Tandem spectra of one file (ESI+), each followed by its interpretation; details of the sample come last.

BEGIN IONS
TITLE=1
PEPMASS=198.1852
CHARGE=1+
198.185 100 C12H24NO+ (precursor)
55.054 8 C4H7+
69.070 5 C5H9+
83.086 4 C6H11+
57.070 3 C4H9+
97.101 2 C7H13+
67.054 2 C5H7+
81.070 1 C6H9+
100.076 1 C5H10NO+ (loss of C7H14)
79.054 1 C6H7+
END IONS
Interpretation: Neutral formula C12H23NO ([M+H]+); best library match Azacyclotridecan-2-one, SMILES C1CCCCCCCCC(=O)NCC1. Alternative with the same formula: N-Octyl-2-pyrrolidone (CCCCCCCCN1CCCC1=O). Elutes at 117 s. CE 57.

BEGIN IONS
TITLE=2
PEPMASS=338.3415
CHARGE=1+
338.342 100 C22H44NO+ (precursor)
69.070 41 C5H9+
55.055 39 C4H7+
321.316 33 C22H41O+ (loss of NH3)
57.070 26 C4H9+
83.085 25 C6H11+
303.306 21
97.102 20 C7H13+
81.070 18 C6H9+
97.065 12 C6H9O+
END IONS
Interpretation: Ion formula C22H44NO+; adduct and structure open. Elutes at 130 s. CE 57.

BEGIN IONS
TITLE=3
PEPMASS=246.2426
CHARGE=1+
246.243 100 C14H32NO2+ (precursor)
88.076 11
70.065 10
106.086 8
57.070 7 C4H9+
228.233 6 C14H30NO+ (loss of H2O)
207.148 4
68.886 3
END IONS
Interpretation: Ion formula C14H32NO2+; adduct and structure open. Elutes at 127 s. CE 57.

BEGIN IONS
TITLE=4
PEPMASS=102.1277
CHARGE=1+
102.128 100 C6H16N+ (precursor)
74.096 16 C4H12N+ (loss of C2H4)
58.065 12 C3H8N+ (loss of C3H8)
60.081 5 C3H10N+ (loss of C3H6)
72.081 3 C4H10N+ (loss of C2H6)
56.050 1
74.060 1
56.917 1
END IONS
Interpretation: Ion formula C6H16N+; adduct and structure open. Class: Organonitrogen compounds. Elutes at 129 s. CE 57.

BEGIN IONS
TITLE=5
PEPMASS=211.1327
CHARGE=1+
211.132 100 C12H19O3+ (precursor)
153.091 37 C9H13O2+ (loss of C3H6O)
123.080 36 C8H11O+ (loss of C4H8O2)
95.049 14 C6H7O+
81.070 11 C6H9+
151.112 10 C10H15O+ (loss of C2H4O2)
END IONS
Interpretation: Ion formula C12H19O3+; adduct and structure open. Elutes at 129 s. CE 57.

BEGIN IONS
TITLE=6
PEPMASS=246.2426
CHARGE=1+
246.242 100 C14H32NO2+ (precursor)
88.076 13
70.065 11
228.232 8 C14H30NO+ (loss of H2O)
57.070 7 C4H9+
106.087 5
102.959 4
54.988 4
END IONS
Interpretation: Ion formula C14H32NO2+; adduct and structure open. Elutes at 118 s. CE 57.

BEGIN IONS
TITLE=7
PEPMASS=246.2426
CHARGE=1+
246.243 100 C14H32NO2+ (precursor)
88.076 14 C4H10NO+
106.086 8 C4H12NO2+
70.065 7 C4H8N+
228.234 5
75.894 4
END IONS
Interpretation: Ion formula C14H32NO2+; adduct and structure open. Elutes at 132 s. CE 57.
Ranked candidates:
Myristic acid, CCCCCCCCCCCCCC(=O)O as [M+NH4]+: 30%
2-[decyl(2-hydroxyethyl)amino]ethanol, CCCCCCCCCCN(CCO)CCO as [M+H]+: 11%
something else: 59%

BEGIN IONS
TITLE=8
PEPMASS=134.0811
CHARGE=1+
88.076 100 C4H10NO+ (loss of CH2O2)
106.086 70 C4H12NO2+ (loss of CO)
70.065 62 C4H8N+ (loss of CH2O2 + H2O)
116.071 49 C5H10NO2+ (loss of H2O)
73.028 27 C3H5O2+ (loss of C2H7NO)
END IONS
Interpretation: N,N-Bis(2-hydroxyethyl)formamide, O=CN(CCO)CCO or a close isomer (C5H11NO3, [M+H]+). Class: Carboxylic acids and derivatives. Elutes at 127 s. CE 57.
Ranked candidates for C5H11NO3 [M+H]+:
N,N-Bis(2-hydroxyethyl)formamide, O=CN(CCO)CCO: 30%
something else: 70%

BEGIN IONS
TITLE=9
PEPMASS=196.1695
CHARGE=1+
196.169 100 C12H22NO+ (precursor)
67.054 4 C5H7+
55.054 4 C4H7+
81.070 4 C6H9+
95.085 4 C7H11+
84.044 3 C4H6NO+
69.070 2 C5H9+
79.054 2 C6H7+
70.065 1 C4H8N+
91.054 1 C7H7+
END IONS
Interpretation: Likely formula C12H21NO ([M+H]+, ion C12H22NO+). Elutes at 121 s. CE 57.
Ranked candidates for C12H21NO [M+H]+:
5-[(E)-oct-1-enyl]pyrrolidin-2-one, CCCCCCC=CC1CCC(=O)N1: 17%
something else: 83%

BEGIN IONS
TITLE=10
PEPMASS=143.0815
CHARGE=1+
143.081 100 C6H11N2O2+ (precursor)
115.087 86 C5H11N2O+ (loss of CO)
72.044 78 C3H6NO+ (loss of C3H5NO)
71.060 44 C3H7N2+ (loss of C3H4O2)
73.065 25 C4H9O+ (loss of C2H2N2O)
END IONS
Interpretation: Ion formula C6H11N2O2+; adduct and structure open. Elutes at 120 s. CE 57.

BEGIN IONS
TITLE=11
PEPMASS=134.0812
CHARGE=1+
88.076 100 C4H10NO+ (loss of CH2O2)
70.065 99 C4H8N+ (loss of CH2O2 + H2O)
106.087 89 C4H12NO2+ (loss of CO)
116.071 88 C5H10NO2+ (loss of H2O)
134.080 56 C5H12NO3+ (precursor)
63.013 32
83.994 28
END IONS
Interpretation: N,N-Bis(2-hydroxyethyl)formamide, O=CN(CCO)CCO or a close isomer (C5H11NO3, [M+H]+). Class: Carboxylic acids and derivatives. Elutes at 119 s. CE 57.
Ranked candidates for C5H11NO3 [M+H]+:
N,N-Bis(2-hydroxyethyl)formamide, O=CN(CCO)CCO: 30%
something else: 70%

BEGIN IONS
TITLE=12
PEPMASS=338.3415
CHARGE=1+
338.342 100 C22H44NO+ (precursor)
321.315 32 C22H41O+ (loss of NH3)
55.054 31 C4H7+
69.070 30 C5H9+
57.070 28 C4H9+
83.085 28 C6H11+
97.101 20 C7H13+
303.304 18 C22H39+ (loss of H2O + NH3)
81.070 17 C6H9+
121.101 15 C9H13+
END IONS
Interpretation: Ion formula C22H44NO+; adduct and structure open. Elutes at 126 s. CE 57.

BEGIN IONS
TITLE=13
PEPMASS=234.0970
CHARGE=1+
73.028 100 C3H5O2+
188.092 40 C8H14NO4+ (loss of CH2O2)
234.097 35 C9H16NO6+ (precursor)
END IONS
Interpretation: Ion formula C9H16NO6+; adduct and structure open. Elutes at 130 s. CE 57.

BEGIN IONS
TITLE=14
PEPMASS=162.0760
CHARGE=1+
116.071 100 C5H10NO2+ (loss of CH2O2)
73.028 34 C3H5O2+ (loss of C3H7NO2)
70.065 18 C4H8N+ (loss of C2H4O4)
72.045 17 C3H6NO+ (loss of C3H6O3)
88.076 14 C4H10NO+ (loss of C2H2O3)
116.151 7
END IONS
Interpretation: Likely formula C6H11NO4 ([M+H]+, ion C6H12NO4+). Class: Carboxylic acids and derivatives. Elutes at 128 s. CE 57.

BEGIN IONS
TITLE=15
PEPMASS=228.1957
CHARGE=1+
95.086 100 C7H11+
141.001 83
67.054 73 C5H7+
175.149 65 C13H19+ (loss of 2 H2O + NH3)
170.027 63
55.055 63 C4H7+
53.039 62 C4H5+
81.070 57 C6H9+
109.101 57 C8H13+
95.049 42 C6H7O+
END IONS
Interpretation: Ion formula C13H26NO2+; adduct and structure open. Elutes at 129 s. CE 57.
Ranked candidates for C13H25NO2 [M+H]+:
13-aminotridec-8-enoic acid, NCCCCC=CCCCCCCC(=O)O: 17%
something else: 83%

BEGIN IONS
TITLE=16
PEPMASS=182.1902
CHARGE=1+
182.190 100 C12H24N+ (precursor)
55.054 29 C4H7+
83.086 22 C6H11+ (loss of C6H13N)
100.112 18 C6H14N+ (loss of C6H10)
55.945 6
112.967 5
100.981 3
END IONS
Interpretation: Ion formula C12H24N+; adduct and structure open. Class: Organonitrogen compounds. Elutes at 118 s. CE 57.

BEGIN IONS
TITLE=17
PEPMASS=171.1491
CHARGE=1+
72.044 100 C3H6NO+ (loss of C6H13N)
171.149 84 C9H19N2O+ (precursor)
89.071 61 C3H9N2O+ (loss of C6H10)
55.054 36 C4H7+
83.085 17 C6H11+ (loss of C3H8N2O)
71.049 6 C4H7O+
111.055 5
121.954 4
END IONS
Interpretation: Likely formula C9H18N2O ([M+H]+, ion C9H19N2O+). Elutes at 118 s. CE 57.
Ranked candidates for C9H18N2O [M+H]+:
3-Cyclohexyl-1,1-dimethylurea, CN(C)C(=O)NC1CCCCC1: 28%
something else: 72%

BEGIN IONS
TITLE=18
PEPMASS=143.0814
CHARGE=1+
143.082 100 C6H11N2O2+ (precursor)
115.087 90 C5H11N2O+ (loss of CO)
72.044 48 C3H6NO+ (loss of C3H5NO)
71.060 30 C3H7N2+ (loss of C3H4O2)
END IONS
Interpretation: Ion formula C6H11N2O2+; adduct and structure open. Elutes at 130 s. CE 57.

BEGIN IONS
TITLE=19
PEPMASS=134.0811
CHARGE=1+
88.076 100 C4H10NO+ (loss of CH2O2)
70.065 69 C4H8N+ (loss of CH2O2 + H2O)
116.071 58 C5H10NO2+ (loss of H2O)
106.086 47 C4H12NO2+ (loss of CO)
56.074 18
END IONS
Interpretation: N,N-Bis(2-hydroxyethyl)formamide, O=CN(CCO)CCO or a close isomer (C5H11NO3, [M+H]+). Class: Carboxylic acids and derivatives. Elutes at 123 s. CE 57.
Ranked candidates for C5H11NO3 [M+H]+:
N,N-Bis(2-hydroxyethyl)formamide, O=CN(CCO)CCO: 30%
something else: 70%

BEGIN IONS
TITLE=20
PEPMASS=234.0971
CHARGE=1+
73.028 100 C3H5O2+
188.092 29 C8H14NO4+ (loss of CH2O2)
234.097 28 C9H16NO6+ (precursor)
116.071 4
167.133 2
60.959 2
END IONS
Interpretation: Ion formula C9H16NO6+; adduct and structure open. Class: Carboxylic acids and derivatives. Elutes at 121 s. CE 57.
Ranked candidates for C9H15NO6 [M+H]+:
2-[bis(2-formyloxyethyl)amino]ethyl formate, O=COCCN(CCOC=O)CCOC=O: 42%
3-[bis(2-formyloxyethyl)amino]propanoic acid, O=COCCN(CCOC=O)CCC(=O)O: 5%
3-[bis(2-carboxyethyl)amino]propanoic acid, O=C(O)CCN(CCC(=O)O)CCC(=O)O: 4%
something else: 49%

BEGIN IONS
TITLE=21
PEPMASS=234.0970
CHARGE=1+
73.028 100 C3H5O2+
234.096 29 C9H16NO6+ (precursor)
188.092 29 C8H14NO4+ (loss of CH2O2)
111.080 2
197.182 2
116.070 2
END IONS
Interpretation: Ion formula C9H16NO6+; adduct and structure open. Class: Carboxylic acids and derivatives. Elutes at 125 s. CE 57.
Ranked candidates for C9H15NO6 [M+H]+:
2-[bis(2-formyloxyethyl)amino]ethyl formate, O=COCCN(CCOC=O)CCOC=O: 42%
3-[bis(2-formyloxyethyl)amino]propanoic acid, O=COCCN(CCOC=O)CCC(=O)O: 5%
3-[bis(2-carboxyethyl)amino]propanoic acid, O=C(O)CCN(CCC(=O)O)CCC(=O)O: 4%
something else: 49%

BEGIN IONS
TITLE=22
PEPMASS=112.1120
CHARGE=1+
112.112 100 C7H14N+ (precursor)
95.086 94 C7H11+ (loss of NH3)
67.054 27 C5H7+ (loss of C2H7N)
55.054 11 C4H7+ (loss of C3H7N)
93.070 6
82.065 3
70.065 3
57.058 2
END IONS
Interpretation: Ion formula C7H14N+; adduct and structure open. Elutes at 129 s. CE 57.

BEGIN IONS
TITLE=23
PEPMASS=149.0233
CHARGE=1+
149.023 100 C8H5O3+ (precursor)
65.039 54 C5H5+ (loss of C3O3)
121.028 27 C7H5O2+ (loss of CO)
105.034 12 C7H5O+ (loss of CO2)
END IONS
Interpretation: Ion formula C8H5O3+; adduct and structure open. May be an in-source fragment. Elutes at 130 s. CE 57.

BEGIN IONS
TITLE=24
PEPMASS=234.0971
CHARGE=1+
73.028 100 C3H5O2+
188.092 37 C8H14NO4+ (loss of CH2O2)
234.097 30 C9H16NO6+ (precursor)
68.907 3
82.088 2
END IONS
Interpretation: Ion formula C9H16NO6+; adduct and structure open. Elutes at 116 s. CE 57.

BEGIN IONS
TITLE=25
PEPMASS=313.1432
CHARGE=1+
91.054 100 C7H7+
149.023 28 C8H5O3+
65.039 13 C5H5+
217.062 2
133.913 2
END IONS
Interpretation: Ion formula C19H21O4+; adduct and structure open. Class: Benzene and substituted derivatives. Elutes at 117 s. CE 57.

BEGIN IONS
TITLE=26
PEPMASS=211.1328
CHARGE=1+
211.133 100 C12H19O3+ (precursor)
123.080 41 C8H11O+ (loss of C4H8O2)
153.091 31 C9H13O2+ (loss of C3H6O)
165.127 11 C11H17O+ (loss of CH2O2)
69.070 11 C5H9+
91.054 11 C7H7+
53.986 8
END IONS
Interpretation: Likely formula C12H18O3 ([M+H]+, ion C12H19O3+). Elutes at 124 s. CE 57.

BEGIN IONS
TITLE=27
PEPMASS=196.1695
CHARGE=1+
196.170 100 C12H22NO+ (precursor)
55.054 6 C4H7+
81.070 5 C6H9+
67.054 5 C5H7+
95.086 5 C7H11+
84.044 3 C4H6NO+
69.070 3 C5H9+
79.054 2 C6H7+
93.070 2 C7H9+
70.065 1 C4H8N+
END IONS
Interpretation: Likely formula C12H21NO ([M+H]+, ion C12H22NO+). Elutes at 117 s. CE 57.
Ranked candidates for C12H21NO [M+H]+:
5-[(E)-oct-1-enyl]pyrrolidin-2-one, CCCCCCC=CC1CCC(=O)N1: 16%
something else: 84%

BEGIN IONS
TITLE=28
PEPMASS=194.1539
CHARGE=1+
194.154 100 C12H20NO+ (precursor)
67.054 5 C5H7+
70.065 4 C4H8N+
81.070 4 C6H9+
79.054 3 C6H7+
98.060 2 C5H8NO+ (loss of C7H12)
91.054 2 C7H7+
93.070 2 C7H9+
84.081 2 C5H10N+
84.044 2 C4H6NO+
END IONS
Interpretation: Likely formula C12H19NO ([M+H]+, ion C12H20NO+). Elutes at 122 s. CE 57.
Ranked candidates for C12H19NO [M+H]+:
1-azatricyclo[7.3.1.05,13]tridecan-2-one, O=C1CCC2CCCC3CCCN1C32: 15%
4-methyl-9-azatricyclo[7.3.0.03,5]dodecan-8-one, CC1C2CCC(=O)N3CCCC3CC12: 6%
C=CCC1CCCC(=O)N2CCCC12: 5%
something else: 74%

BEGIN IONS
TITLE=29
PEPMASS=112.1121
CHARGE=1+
112.112 100 C7H14N+ (precursor)
95.086 95 C7H11+ (loss of NH3)
67.054 29 C5H7+ (loss of C2H7N)
55.054 10 C4H7+ (loss of C3H7N)
93.070 5
82.065 3
70.065 3
57.057 3
97.089 2
END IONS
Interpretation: Ion formula C7H14N+; adduct and structure open. Elutes at 124 s. CE 57.

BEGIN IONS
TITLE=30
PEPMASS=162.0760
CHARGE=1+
116.071 100 C5H10NO2+ (loss of CH2O2)
73.029 23 C3H5O2+ (loss of C3H7NO2)
72.045 19 C3H6NO+ (loss of C3H6O3)
70.065 14 C4H8N+ (loss of C2H4O4)
88.076 9 C4H10NO+ (loss of C2H2O3)
END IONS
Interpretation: Likely formula C6H11NO4 ([M+H]+, ion C6H12NO4+). Class: Carboxylic acids and derivatives. Elutes at 123 s. CE 57.

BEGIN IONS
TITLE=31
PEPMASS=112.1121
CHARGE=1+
112.112 100 C7H14N+ (precursor)
95.086 99 C7H11+ (loss of NH3)
67.054 34 C5H7+ (loss of C2H7N)
55.054 13 C4H7+ (loss of C3H7N)
93.070 6
82.065 4 C5H8N+ (loss of C2H6)
97.088 3
57.057 3
70.065 2
END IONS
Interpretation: Ion formula C7H14N+; adduct and structure open. Elutes at 120 s. CE 57.

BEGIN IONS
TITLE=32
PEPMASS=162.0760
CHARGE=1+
116.071 100 C5H10NO2+ (loss of CH2O2)
73.028 35 C3H5O2+ (loss of C3H7NO2)
72.044 23 C3H6NO+ (loss of C3H6O3)
88.076 12 C4H10NO+ (loss of C2H2O3)
70.065 12 C4H8N+ (loss of C2H4O4)
END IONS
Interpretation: Likely formula C6H11NO4 ([M+H]+, ion C6H12NO4+). Class: Carboxylic acids and derivatives. Elutes at 119 s. CE 57.

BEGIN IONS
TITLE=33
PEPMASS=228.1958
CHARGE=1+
95.086 100 C7H11+
67.054 73 C5H7+
141.001 71
170.027 68
55.055 55 C4H7+
81.070 47 C6H9+
175.148 44 C13H19+ (loss of 2 H2O + NH3)
95.049 40 C6H7O+
109.101 37 C8H13+
53.039 35 C4H5+
END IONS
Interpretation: Ion formula C13H26NO2+; adduct and structure open. Elutes at 124 s. CE 57.

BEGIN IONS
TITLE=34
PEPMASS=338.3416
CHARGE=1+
338.342 100 C22H44NO+ (precursor)
69.070 29 C5H9+
55.054 24 C4H7+
83.085 21 C6H11+
57.070 17 C4H9+
221.030 15
97.101 14 C7H13+
321.317 14
95.086 12 C7H11+
81.070 9 C6H9+
END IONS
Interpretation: Ion formula C22H44NO+; adduct and structure open. Elutes at 117 s. CE 57.

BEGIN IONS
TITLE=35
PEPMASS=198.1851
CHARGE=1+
198.185 100 C12H24NO+ (precursor)
55.054 7 C4H7+
69.070 4 C5H9+
83.086 3 C6H11+
57.070 3 C4H9+
97.101 2 C7H13+
81.070 1 C6H9+
79.054 1 C6H7+
67.054 1 C5H7+
95.086 1 C7H11+
END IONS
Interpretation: Ion formula C12H24NO+; adduct and structure open. Elutes at 128 s. CE 57.

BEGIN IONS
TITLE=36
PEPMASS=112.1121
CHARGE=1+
112.112 100 C7H14N+ (precursor)
95.086 92 C7H11+ (loss of NH3)
67.054 32 C5H7+ (loss of C2H7N)
55.054 12 C4H7+ (loss of C3H7N)
93.070 5
82.065 4 C5H8N+ (loss of C2H6)
57.058 3
97.088 3
70.065 3
91.054 2
END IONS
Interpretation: Ion formula C7H14N+; adduct and structure open. Elutes at 116 s. CE 57.

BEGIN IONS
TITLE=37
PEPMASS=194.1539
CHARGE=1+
194.154 100 C12H20NO+ (precursor)
67.054 4 C5H7+
79.054 3 C6H7+
81.070 3 C6H9+
70.065 3 C4H8N+
91.054 2 C7H7+
98.060 2 C5H8NO+ (loss of C7H12)
93.070 2 C7H9+
84.044 2 C4H6NO+
55.054 1 C4H7+
END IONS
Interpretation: Likely formula C12H19NO ([M+H]+, ion C12H20NO+). Elutes at 128 s. CE 57.
Ranked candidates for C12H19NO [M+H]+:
1-azatricyclo[7.3.1.05,13]tridecan-2-one, O=C1CCC2CCCC3CCCN1C32: 15%
4-methyl-9-azatricyclo[7.3.0.03,5]dodecan-8-one, CC1C2CCC(=O)N3CCCC3CC12: 6%
C=CCC1CCCC(=O)N2CCCC12: 5%
something else: 74%

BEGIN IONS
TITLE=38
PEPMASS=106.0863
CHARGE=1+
106.086 100 C4H12NO2+ (precursor)
88.076 94 C4H10NO+ (loss of H2O)
70.065 80 C4H8N+ (loss of 2 H2O)
64.927 46
END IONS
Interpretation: Ion formula C4H12NO2+; adduct and structure open. Class: Organonitrogen compounds. May be an in-source fragment. Elutes at 123 s. CE 57.

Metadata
Instrument: Thermo Q Exactive HF hybrid Orbitrap
Run type: blank
Study: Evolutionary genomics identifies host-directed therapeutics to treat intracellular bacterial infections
